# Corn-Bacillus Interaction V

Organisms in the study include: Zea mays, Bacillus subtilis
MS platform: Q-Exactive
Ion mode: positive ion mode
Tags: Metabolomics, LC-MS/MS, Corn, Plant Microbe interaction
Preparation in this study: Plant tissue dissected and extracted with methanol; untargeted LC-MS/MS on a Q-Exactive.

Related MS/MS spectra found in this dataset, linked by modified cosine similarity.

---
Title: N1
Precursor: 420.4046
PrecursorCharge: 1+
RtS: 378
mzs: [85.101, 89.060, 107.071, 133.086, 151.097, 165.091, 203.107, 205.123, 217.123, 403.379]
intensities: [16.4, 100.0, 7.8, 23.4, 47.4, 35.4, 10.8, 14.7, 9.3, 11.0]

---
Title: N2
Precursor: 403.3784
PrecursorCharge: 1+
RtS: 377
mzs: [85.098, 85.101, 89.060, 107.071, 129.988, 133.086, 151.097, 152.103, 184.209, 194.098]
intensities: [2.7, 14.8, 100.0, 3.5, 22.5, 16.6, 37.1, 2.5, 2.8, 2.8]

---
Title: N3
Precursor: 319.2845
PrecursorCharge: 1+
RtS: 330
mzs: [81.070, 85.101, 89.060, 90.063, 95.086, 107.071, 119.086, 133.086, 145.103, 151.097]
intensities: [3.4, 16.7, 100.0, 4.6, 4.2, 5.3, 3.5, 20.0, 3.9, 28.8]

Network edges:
N1 vs N3: delta m/z 101.120, +C6H15N
N2 vs N3: delta m/z 84.094, +C6H12

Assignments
N3: [M+H]+ of C18H38O4. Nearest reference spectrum Triethylene Glycol Monododecyl Ether, CCCCCCCCCCCCOCCOCCOCCO; the fit is partial, so an isomer is as likely. Chain isomers are possible.
N1: Ion C24H54NO4+, likely [M+NH4]+ of C24H50O4; structure open. Class: Organooxygen compounds.
N2: Ion C24H51O4+, likely [M+H]+ of C24H50O4; structure open. Class: Organooxygen compounds. Confidence 0.98.
